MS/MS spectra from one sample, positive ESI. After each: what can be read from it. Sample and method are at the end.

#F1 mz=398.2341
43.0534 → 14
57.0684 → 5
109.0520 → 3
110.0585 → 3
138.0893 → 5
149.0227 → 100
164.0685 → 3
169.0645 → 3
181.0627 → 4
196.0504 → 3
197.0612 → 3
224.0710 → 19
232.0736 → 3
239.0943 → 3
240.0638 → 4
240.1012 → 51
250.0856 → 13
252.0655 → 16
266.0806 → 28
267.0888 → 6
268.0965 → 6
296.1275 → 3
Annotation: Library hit: Diethylamino hydroxybenzoyl hexyl benzoate; C24H31NO4; [M+H]+; CCCCCCOC(=O)c1ccccc1C(=O)c1ccc(N(CC)CC)cc1O. Eluted at 9.0 min.
Peaks:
43.0534 = C3H7+
149.0227 = C8H5O3+
164.0685 = C9H10NO2+
181.0627 = C13H9O+
240.1012 = C15H14NO2+ loss of C9H18O2
268.0965 = C16H14NO3+ loss of C8H18O
296.1275 = C18H18NO3+ (*C(=O)c1ccccc1C(=O)c1ccc(N(CC)CC)cc1O)

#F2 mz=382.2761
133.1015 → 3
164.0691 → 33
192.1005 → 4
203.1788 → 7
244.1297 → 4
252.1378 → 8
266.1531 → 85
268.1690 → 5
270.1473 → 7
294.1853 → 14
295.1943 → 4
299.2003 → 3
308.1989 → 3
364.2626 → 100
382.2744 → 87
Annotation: The ion is C25H36NO2+. Eluted at 8.9 min.
Peaks:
164.0691 = C9H10NO2+
192.1005 = C11H14NO2+ loss of C14H22
203.1788 = C15H23+ loss of C10H13NO2
252.1378 = C17H18NO+ loss of C8H18O
266.1531 = C18H20NO+ loss of C7H16O
268.1690 = C18H22NO+ loss of C7H14O
270.1473 = C17H20NO2+ loss of C8H16
364.2626 = C25H34NO+ loss of H2O
382.2744 = precursor
Candidates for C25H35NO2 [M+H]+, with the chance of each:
CC=C(C)C1C(C)=CC2CCCC(C)C2C1C(=O)C1=CC(=CC(C)C)NC1=O (in silico): 0.07
CC=C(C)C1C(C)=CC2(C)CC(C)CCC2C1C(=O)C1=CC(=CCC)NC1=O (in silico): 0.03
not listed: 0.90

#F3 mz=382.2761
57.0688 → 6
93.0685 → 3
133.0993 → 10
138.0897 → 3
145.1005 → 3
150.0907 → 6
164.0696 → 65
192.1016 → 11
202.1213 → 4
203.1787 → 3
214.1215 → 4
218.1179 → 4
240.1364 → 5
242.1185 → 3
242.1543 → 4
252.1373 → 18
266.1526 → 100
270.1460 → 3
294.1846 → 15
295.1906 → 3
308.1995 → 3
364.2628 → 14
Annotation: The ion is C25H36NO2+. Eluted at 8.9 min.
Peaks:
57.0688 = C4H9+
133.0993 = C10H13+
150.0907 = C9H12NO+
164.0696 = C9H10NO2+
192.1016 = C11H14NO2+ loss of C14H22
240.1364 = C16H18NO+ loss of C9H18O
252.1373 = C17H18NO+ loss of C8H18O
266.1526 = C18H20NO+ loss of C7H16O
294.1846 = C20H24NO+ loss of C5H12O
364.2628 = C25H34NO+ loss of H2O

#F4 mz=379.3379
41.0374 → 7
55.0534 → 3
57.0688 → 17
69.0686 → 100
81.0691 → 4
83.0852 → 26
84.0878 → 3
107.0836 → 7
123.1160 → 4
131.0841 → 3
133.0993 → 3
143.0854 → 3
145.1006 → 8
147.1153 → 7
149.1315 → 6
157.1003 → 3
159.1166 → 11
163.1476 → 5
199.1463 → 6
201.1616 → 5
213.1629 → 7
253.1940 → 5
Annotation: The ion is C28H43+. Likely class: Steroids and steroid derivatives. Eluted at 8.8 min.
Peaks:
41.0374 = C3H5+
57.0688 = C4H9+
69.0686 = C5H9+
81.0691 = C6H9+
83.0852 = C6H11+
123.1160 = C9H15+
145.1006 = C11H13+
147.1153 = C11H15+
149.1315 = C11H17+
159.1166 = C12H15+
163.1476 = C12H19+
199.1463 = C15H19+ loss of C13H24
201.1616 = C15H21+ loss of C13H22
213.1629 = C16H21+ loss of C12H22
253.1940 = C19H25+ loss of C9H18
Candidates, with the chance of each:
Ergosterol, CC(C)C(C)C=CC(C)C1CCC2C3=CC=C4CC(O)CCC4(C)C3CCC21C as [M+H-H2O]+: 0.26
CC(C)C(C)C=CC(C)C1CCC2C3C(O)C=C4CC(O)CCC4(C)C3CCC12C as [M+H-2H2O]+: 0.08
CC1=C(C=CC2=CCCC3(C)C2CCC3C(C)C=CC(C)C(C)C)CC(O)CC1 as [M+H-H2O]+: 0.04
ergosta-7,22-diene-3beta,6beta-diol, CC(C)C(C)C=CC(C)C1CCC2C3=CC(O)C4CC(O)CCC4(C)C3CCC21C as [M+H-2H2O]+: 0.03
not listed: 0.59

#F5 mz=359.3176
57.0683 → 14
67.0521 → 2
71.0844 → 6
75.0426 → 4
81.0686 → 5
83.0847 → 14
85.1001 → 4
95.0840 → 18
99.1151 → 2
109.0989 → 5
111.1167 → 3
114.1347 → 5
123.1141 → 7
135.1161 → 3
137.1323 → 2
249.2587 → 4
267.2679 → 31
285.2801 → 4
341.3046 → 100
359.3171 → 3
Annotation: C21H42O4, [M+H]+: MG 18:0 or an isomer (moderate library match). Eluted at 9.0 min.
Peaks:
71.0844 = C5H11+
75.0426 = C3H7O2+
81.0686 = C6H9+
83.0847 = C6H11+
85.1001 = C6H13+
95.0840 = C7H11+
99.1151 = C7H15+
111.1167 = C8H15+
135.1161 = C10H15+
137.1323 = C10H17+
267.2679 = C18H35O+ loss of C3H8O3
341.3046 = C21H41O3+ loss of H2O
359.3171 = precursor

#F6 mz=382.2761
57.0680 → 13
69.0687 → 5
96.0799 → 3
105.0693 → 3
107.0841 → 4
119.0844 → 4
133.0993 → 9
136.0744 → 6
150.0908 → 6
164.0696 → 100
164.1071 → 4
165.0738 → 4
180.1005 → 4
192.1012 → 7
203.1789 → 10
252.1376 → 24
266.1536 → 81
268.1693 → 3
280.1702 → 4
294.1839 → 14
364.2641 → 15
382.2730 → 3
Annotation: The ion is C25H36NO2+. Eluted at 8.9 min.
Peaks:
69.0687 = C5H9+
107.0841 = C8H11+
133.0993 = C10H13+
136.0744 = C8H10NO+
150.0908 = C9H12NO+
164.0696 = C9H10NO2+
180.1005 = C10H14NO2+
192.1012 = C11H14NO2+ loss of C14H22
203.1789 = C15H23+ loss of C10H13NO2
252.1376 = C17H18NO+ loss of C8H18O
266.1536 = C18H20NO+ loss of C7H16O
294.1839 = C20H24NO+ loss of C5H12O
382.2730 = precursor

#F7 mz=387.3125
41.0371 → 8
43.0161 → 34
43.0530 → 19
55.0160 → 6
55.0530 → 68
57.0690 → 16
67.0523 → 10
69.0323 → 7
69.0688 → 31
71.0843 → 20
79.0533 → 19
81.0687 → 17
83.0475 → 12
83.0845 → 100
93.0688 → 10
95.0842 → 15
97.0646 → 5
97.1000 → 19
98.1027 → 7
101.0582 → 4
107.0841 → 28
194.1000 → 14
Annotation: C22H43O5+; most likely C22H42O5 as [M+H]+. No structure assigned. Eluted at 8.8 min.
Peaks:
43.0530 = C3H7+
55.0530 = C4H7+
57.0690 = C4H9+
69.0323 = C4H5O+
69.0688 = C5H9+
71.0843 = C5H11+
79.0533 = C6H7+
81.0687 = C6H9+
83.0475 = C5H7O+
83.0845 = C6H11+
93.0688 = C7H9+
95.0842 = C7H11+
97.0646 = C6H9O+
97.1000 = C7H13+
107.0841 = C8H11+

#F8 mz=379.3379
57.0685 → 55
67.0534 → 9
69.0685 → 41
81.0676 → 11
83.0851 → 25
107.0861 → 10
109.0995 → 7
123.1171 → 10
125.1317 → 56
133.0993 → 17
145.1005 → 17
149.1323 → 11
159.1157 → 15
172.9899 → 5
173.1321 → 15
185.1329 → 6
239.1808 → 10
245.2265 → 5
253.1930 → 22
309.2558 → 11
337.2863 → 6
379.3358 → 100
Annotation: The ion is C28H43+. Likely class: Steroids and steroid derivatives. Eluted at 8.8 min.
Peaks:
57.0685 = C4H9+
67.0534 = C5H7+
69.0685 = C5H9+
83.0851 = C6H11+
109.0995 = C8H13+
123.1171 = C9H15+
125.1317 = C9H17+
133.0993 = C10H13+
145.1005 = C11H13+
149.1323 = C11H17+
159.1157 = C12H15+
173.1321 = C13H17+
253.1930 = C19H25+ loss of C9H18
309.2558 = C23H33+ loss of C5H10
337.2863 = C25H37+ loss of C3H6
379.3358 = precursor
Candidates, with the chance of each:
Ergosterol, CC(C)C(C)C=CC(C)C1CCC2C3=CC=C4CC(O)CCC4(C)C3CCC21C as [M+H-H2O]+: 0.26
CC(C)C(C)C=CC(C)C1CCC2C3C(O)C=C4CC(O)CCC4(C)C3CCC12C as [M+H-2H2O]+: 0.08
CC1=C(C=CC2=CCCC3(C)C2CCC3C(C)C=CC(C)C(C)C)CC(O)CC1 as [M+H-H2O]+: 0.04
ergosta-7,22-diene-3beta,6beta-diol, CC(C)C(C)C=CC(C)C1CCC2C3=CC(O)C4CC(O)CCC4(C)C3CCC21C as [M+H-2H2O]+: 0.03
not listed: 0.59

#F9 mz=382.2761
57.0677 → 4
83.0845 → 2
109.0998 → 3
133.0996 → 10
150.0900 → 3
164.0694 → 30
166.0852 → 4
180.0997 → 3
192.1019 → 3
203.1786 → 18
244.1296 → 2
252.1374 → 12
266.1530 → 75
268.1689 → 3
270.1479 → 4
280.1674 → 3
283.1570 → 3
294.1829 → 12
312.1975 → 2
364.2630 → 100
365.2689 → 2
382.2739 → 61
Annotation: The ion is C25H36NO2+. Eluted at 8.9 min.
Peaks:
133.0996 = C10H13+
164.0694 = C9H10NO2+
203.1786 = C15H23+ loss of C10H13NO2
252.1374 = C17H18NO+ loss of C8H18O
266.1530 = C18H20NO+ loss of C7H16O
270.1479 = C17H20NO2+ loss of C8H16
294.1829 = C20H24NO+ loss of C5H12O
364.2630 = C25H34NO+ loss of H2O
382.2739 = precursor
Candidates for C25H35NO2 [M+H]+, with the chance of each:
CC=C(C)C1C(C)=CC2CCCC(C)C2C1C(=O)C1=CC(=CC(C)C)NC1=O (in silico): 0.07
CC=C(C)C1C(C)=CC2(C)CC(C)CCC2C1C(=O)C1=CC(=CCC)NC1=O (in silico): 0.03
not listed: 0.90

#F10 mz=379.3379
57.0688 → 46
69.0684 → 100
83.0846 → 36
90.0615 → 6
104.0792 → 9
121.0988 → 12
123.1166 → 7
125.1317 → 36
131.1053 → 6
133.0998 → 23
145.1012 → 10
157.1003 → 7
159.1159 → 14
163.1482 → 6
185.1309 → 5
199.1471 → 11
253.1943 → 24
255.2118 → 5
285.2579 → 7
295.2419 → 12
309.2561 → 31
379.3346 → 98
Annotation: The ion is C28H43+. Eluted at 8.8 min.
Peaks:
57.0688 = C4H9+
69.0684 = C5H9+
83.0846 = C6H11+
123.1166 = C9H15+
125.1317 = C9H17+
133.0998 = C10H13+
145.1012 = C11H13+
157.1003 = C12H13+
159.1159 = C12H15+
185.1309 = C14H17+ loss of C14H26
199.1471 = C15H19+ loss of C13H24
253.1943 = C19H25+ loss of C9H18
295.2419 = C22H31+ loss of C6H12
309.2561 = C23H33+ loss of C5H10
379.3346 = precursor
Candidates, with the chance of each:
Ergosterol, CC(C)C(C)C=CC(C)C1CCC2C3=CC=C4CC(O)CCC4(C)C3CCC21C as [M+H-H2O]+: 0.26
CC(C)C(C)C=CC(C)C1CCC2C3C(O)C=C4CC(O)CCC4(C)C3CCC12C as [M+H-2H2O]+: 0.08
CC1=C(C=CC2=CCCC3(C)C2CCC3C(C)C=CC(C)C(C)C)CC(O)CC1 as [M+H-H2O]+: 0.04
ergosta-7,22-diene-3beta,6beta-diol, CC(C)C(C)C=CC(C)C1CCC2C3=CC(O)C4CC(O)CCC4(C)C3CCC21C as [M+H-2H2O]+: 0.03
not listed: 0.59

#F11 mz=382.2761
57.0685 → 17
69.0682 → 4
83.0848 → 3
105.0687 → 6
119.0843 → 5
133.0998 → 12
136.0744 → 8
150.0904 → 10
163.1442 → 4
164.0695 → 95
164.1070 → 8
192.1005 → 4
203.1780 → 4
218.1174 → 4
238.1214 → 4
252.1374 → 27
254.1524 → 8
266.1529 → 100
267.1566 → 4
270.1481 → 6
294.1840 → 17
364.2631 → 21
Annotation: The ion is C25H36NO2+. Eluted at 8.9 min.
Peaks:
57.0685 = C4H9+
105.0687 = C8H9+
119.0843 = C9H11+
133.0998 = C10H13+
136.0744 = C8H10NO+
150.0904 = C9H12NO+
164.0695 = C9H10NO2+
218.1174 = C13H16NO2+ loss of C12H20
238.1214 = C16H16NO+ loss of C9H20O
252.1374 = C17H18NO+ loss of C8H18O
254.1524 = C17H20NO+ loss of C8H16O
266.1529 = C18H20NO+ loss of C7H16O
270.1481 = C17H20NO2+ loss of C8H16
294.1840 = C20H24NO+ loss of C5H12O
364.2631 = C25H34NO+ loss of H2O

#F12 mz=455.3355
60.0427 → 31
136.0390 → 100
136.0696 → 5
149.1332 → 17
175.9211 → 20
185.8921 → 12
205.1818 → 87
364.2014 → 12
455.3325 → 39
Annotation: No confident match or formula. Eluted at 8.8 min.

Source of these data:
Species: Aspergillus parvulus
Instrument: 6545 Q-TOF LC/MS
Study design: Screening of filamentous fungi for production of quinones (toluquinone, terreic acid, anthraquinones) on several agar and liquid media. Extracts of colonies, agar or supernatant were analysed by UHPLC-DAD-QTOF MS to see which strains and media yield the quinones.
Medium: malt extract autolysate agar (Oxoid)
Setting: agar plate screening
Strain: IBT 22039
Data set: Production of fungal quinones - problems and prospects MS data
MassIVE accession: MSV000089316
